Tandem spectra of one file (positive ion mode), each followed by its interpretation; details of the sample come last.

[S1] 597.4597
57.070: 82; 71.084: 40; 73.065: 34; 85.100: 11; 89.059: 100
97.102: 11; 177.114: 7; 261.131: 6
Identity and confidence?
Ion formula C31H65O10+; adduct and structure open. Likely class: Organooxygen compounds. tR 27.6 min.
Peaks:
- 57.070: C4H9+
- 71.084: C5H11+
- 73.065: C4H9O+
- 85.100: C6H13+
- 89.059: C4H9O2+
- 97.102: C7H13+
- 177.114: C8H17O4+
- 261.131: C12H21O6+

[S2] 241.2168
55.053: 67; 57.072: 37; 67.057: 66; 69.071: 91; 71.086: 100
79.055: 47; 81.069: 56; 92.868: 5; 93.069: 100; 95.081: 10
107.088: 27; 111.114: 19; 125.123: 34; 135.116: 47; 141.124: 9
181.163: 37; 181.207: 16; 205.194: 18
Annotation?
Ion formula C15H29O2+; adduct and structure open. tR 28.4 min.
Peaks:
- 55.053: C4H7+
- 69.071: C5H9+
- 71.086: C5H11+
- 79.055: C6H7+
- 81.069: C6H9+
- 93.069: C7H9+
- 205.194: C15H25+

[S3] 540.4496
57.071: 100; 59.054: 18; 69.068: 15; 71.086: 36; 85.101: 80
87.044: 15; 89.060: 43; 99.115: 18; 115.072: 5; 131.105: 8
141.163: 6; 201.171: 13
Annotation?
Ion C28H62NO8+, likely [M+NH4]+ of C28H58O8; structure open. Likely class: Organooxygen compounds. tR 28.3 min.
Chance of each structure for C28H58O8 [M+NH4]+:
- 0.13 CCCCCCCCCCCCCCOCCOCCOCCOCCOCCOCCOCCO
- 0.10 CCCCCCCCCCOCC(C)OCC(C)OCC(C)OCC(C)OCCOCCOCCO (in silico)
- 0.07 CCCCCCCCCCCCOCC(C)OCC(C)OCCOCCOCCOCCOCCO
- 0.70 none of these
Peaks:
- 57.071: C4H9+
- 71.086: C5H11+
- 85.101: C6H13+
- 87.044: C4H7O2+
- 99.115: C7H15+
- 131.105: C7H15O2+
- 141.163: C10H21+

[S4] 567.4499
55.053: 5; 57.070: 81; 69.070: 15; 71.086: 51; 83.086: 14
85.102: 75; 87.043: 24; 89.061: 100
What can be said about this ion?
Ion formula C30H63O9+; adduct and structure open. Likely class: Organooxygen compounds. tR 28.2 min.
Peaks:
- 55.053: C4H7+
- 57.070: C4H9+
- 69.070: C5H9+
- 71.086: C5H11+
- 83.086: C6H11+
- 85.102: C6H13+
- 87.043: C4H7O2+
- 89.061: C4H9O2+

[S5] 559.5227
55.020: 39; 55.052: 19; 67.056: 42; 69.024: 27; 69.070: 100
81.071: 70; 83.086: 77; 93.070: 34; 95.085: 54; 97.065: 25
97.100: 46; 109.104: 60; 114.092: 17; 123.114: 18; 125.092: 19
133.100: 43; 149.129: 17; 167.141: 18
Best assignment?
Ion formula C36H67N2O2+; adduct and structure open. tR 28.4 min.
Peaks:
- 69.070: C5H9+
- 81.071: C6H9+
- 83.086: C6H11+
- 93.070: C7H9+
- 95.085: C7H11+
- 97.065: C6H9O+
- 97.100: C7H13+
- 114.092: C6H12NO+
- 133.100: C10H13+
- 149.129: C6H17N2O2+

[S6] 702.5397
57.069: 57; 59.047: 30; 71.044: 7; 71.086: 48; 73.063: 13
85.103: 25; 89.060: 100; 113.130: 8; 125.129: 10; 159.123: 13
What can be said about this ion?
Ion C35H76NO12+, likely [M+NH4]+ of C35H72O12; structure open. tR 27.5 min.
Chance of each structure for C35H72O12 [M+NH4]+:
- 0.13 CCCCCCCCOCC(C)OCC(C)OCC(C)OCC(C)OCC(C)OCCOCCOCCOCCOCCOCCO (in silico)
- 0.07 CCCCCCCCCCCCCOCCOCCOCCOCCOCCOCCOCCOCCOCCOCCOCCO
- 0.80 none of these
Peaks:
- 57.069: C4H9+
- 59.047: C3H7O+
- 71.086: C5H11+
- 73.063: C4H9O+
- 85.103: C6H13+
- 89.060: C4H9O2+

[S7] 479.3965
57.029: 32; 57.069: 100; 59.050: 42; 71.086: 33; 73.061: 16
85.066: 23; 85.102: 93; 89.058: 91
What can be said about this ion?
Ion formula C26H55O7+; adduct and structure open. tR 28.4 min.
Peaks:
- 57.069: C4H9+
- 59.050: C3H7O+
- 71.086: C5H11+
- 85.066: C5H9O+
- 85.102: C6H13+

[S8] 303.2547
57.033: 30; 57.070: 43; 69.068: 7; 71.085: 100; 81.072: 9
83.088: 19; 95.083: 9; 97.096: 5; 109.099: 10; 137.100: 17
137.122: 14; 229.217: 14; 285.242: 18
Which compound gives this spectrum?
[M+H]+ of C17H34O4. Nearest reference: MG 14:0; the fit is partial. Branching and the place of the chain on the backbone are not determined. Belongs to monoacylglycerol. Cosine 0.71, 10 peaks. tR 27.4 min.
Peaks:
- 57.033: C3H5O+
- 57.070: C4H9+
- 69.068: C5H9+
- 71.085: C5H11+
- 229.217: C14H29O2+
- 285.242: C17H33O3+

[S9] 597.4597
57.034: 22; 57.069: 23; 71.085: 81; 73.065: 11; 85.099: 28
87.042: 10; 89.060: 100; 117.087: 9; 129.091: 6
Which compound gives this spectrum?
Ion formula C31H65O10+; adduct and structure open. Likely class: Organooxygen compounds. tR 27.8 min.
Peaks:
- 57.034: C3H5O+
- 57.069: C4H9+
- 71.085: C5H11+
- 73.065: C4H9O+
- 85.099: C6H13+
- 87.042: C4H7O2+
- 89.060: C4H9O2+
- 129.091: C7H13O2+

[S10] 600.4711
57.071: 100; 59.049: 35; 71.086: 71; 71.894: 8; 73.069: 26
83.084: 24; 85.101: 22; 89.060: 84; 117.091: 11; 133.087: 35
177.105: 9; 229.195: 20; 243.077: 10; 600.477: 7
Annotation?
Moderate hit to Polidocanol, CCCCCCCCCCCCOCCOCCOCCOCCOCCOCCOCCOCCOCCO; C30H62O10 as [M+NH4]+. The formula is firmer than the structure. The spectrum does not place double bonds or branches. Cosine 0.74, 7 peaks. tR 27.4 min.
Peaks:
- 57.071: C4H9+
- 71.086: C5H11+
- 85.101: C6H13+
- 89.060: C4H9O2+
- 117.091: C6H13O2+
- 133.087: C6H13O3+

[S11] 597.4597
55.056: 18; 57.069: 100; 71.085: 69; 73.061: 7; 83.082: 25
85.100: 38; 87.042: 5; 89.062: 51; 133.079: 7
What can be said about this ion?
Ion formula C31H65O10+; adduct and structure open. Likely class: Organooxygen compounds. tR 27.8 min.
Peaks:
- 57.069: C4H9+
- 71.085: C5H11+
- 85.100: C6H13+

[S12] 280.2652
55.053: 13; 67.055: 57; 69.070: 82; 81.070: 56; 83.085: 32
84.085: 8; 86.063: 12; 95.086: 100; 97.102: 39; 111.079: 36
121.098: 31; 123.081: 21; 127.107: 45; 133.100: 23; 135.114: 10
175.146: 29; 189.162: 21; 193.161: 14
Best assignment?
Ion formula C18H34NO+; adduct and structure open. tR 28.1 min.
Peaks:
- 55.053: C4H7+
- 67.055: C5H7+
- 69.070: C5H9+
- 81.070: C6H9+
- 83.085: C6H11+
- 95.086: C7H11+
- 97.102: C7H13+
- 111.079: C7H11O+
- 123.081: C8H11O+
- 133.100: C10H13+

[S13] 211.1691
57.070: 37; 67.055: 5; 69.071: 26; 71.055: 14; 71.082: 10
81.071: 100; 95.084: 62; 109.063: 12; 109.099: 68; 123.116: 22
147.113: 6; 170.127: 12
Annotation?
Ion formula C13H23O2+; adduct and structure open. tR 26.9 min.
Peaks:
- 57.070: C4H9+
- 67.055: C5H7+
- 69.071: C5H9+
- 81.071: C6H9+
- 95.084: C7H11+
- 109.099: C8H13+
- 123.116: C9H15+

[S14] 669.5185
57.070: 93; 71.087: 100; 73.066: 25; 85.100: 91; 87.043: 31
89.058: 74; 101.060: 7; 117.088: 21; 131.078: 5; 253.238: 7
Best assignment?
Ion formula C35H73O11+; adduct and structure open. tR 28.4 min.
Peaks:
- 57.070: C4H9+
- 71.087: C5H11+
- 73.066: C4H9O+
- 85.100: C6H13+
- 87.043: C4H7O2+
- 89.058: C4H9O2+
- 101.060: C5H9O2+

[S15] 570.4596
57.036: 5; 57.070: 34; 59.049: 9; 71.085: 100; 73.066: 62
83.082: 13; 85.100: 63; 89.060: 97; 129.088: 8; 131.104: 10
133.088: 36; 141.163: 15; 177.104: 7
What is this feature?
Ion formula C29H64NO9+; adduct and structure open. Likely class: Organooxygen compounds. tR 27.8 min.
Peaks:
- 57.070: C4H9+
- 59.049: C3H7O+
- 71.085: C5H11+
- 73.066: C4H9O+
- 85.100: C6H13+
- 89.060: C4H9O2+
- 141.163: C10H21+

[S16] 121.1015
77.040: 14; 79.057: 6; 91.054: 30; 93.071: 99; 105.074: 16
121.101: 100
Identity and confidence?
Ion formula C9H13+; adduct and structure open. tR 27.5 min.
Peaks:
- 77.040: C6H5+
- 91.054: C7H7+
- 93.071: C7H9+
- 121.101: C9H13+ (precursor)

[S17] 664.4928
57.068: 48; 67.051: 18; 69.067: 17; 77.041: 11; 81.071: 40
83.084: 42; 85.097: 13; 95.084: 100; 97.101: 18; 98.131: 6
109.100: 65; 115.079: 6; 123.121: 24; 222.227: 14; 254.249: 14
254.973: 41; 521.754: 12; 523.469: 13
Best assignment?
[M+H]+ of PE 30:0, C35H70NO8P. tR 28.2 min.
Peaks:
- 57.068: C4H9+
- 81.071: C6H9+
- 83.084: C6H11+
- 95.084: C7H11+
- 97.101: C7H13+
- 109.100: C8H13+
- 254.249: C16H32NO+
- 523.469: C33H63O4+

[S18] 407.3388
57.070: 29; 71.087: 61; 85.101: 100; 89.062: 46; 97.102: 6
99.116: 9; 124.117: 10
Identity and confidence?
Ion C22H47O6+, likely [M+H]+ of C22H46O6; structure open. Likely class: Organooxygen compounds. tR 27.9 min.
Chance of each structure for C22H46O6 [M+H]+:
- 0.15 CCCCCCCCCCOCC(C)OCC(C)OCCOCCOCCO (in silico)
- 0.85 none of these
Peaks:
- 57.070: C4H9+
- 71.087: C5H11+
- 85.101: C6H13+
- 97.102: C7H13+
- 99.116: C7H15+

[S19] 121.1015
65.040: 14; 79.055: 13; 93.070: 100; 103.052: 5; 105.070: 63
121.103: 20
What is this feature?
Ion formula C9H13+; adduct and structure open. tR 27.3 min.
Peaks:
- 65.040: C5H5+
- 79.055: C6H7+
- 93.070: C7H9+
- 105.070: C8H9+
- 121.103: C9H13+ (precursor)

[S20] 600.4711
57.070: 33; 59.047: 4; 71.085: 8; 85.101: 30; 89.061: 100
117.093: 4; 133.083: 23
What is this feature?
[M+NH4]+, C30H62O10, CCCCCCCCCCCCOCCOCCOCCOCCOCCOCCOCCOCCOCCO, Polidocanol [level 2] The spectrum does not place double bonds or branches. Class: Organic oxygen compounds / Organooxygen compounds. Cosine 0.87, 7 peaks. tR 27.2 min.
Peaks:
- 57.070: C4H9+
- 71.085: C5H11+
- 85.101: C6H13+
- 89.061: C4H9O2+
- 117.093: C6H13O2+

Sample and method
Source: Nocardia sp.
Instrument: 6530A Q-TOF LC/MS
Latitude and longitude as deposited: 26.59 N, 102.03 W
Strain: CC227C
Project: Mexican Actinobacterial Isolates
Tags: Streptomyces, Nocardia, Natural products
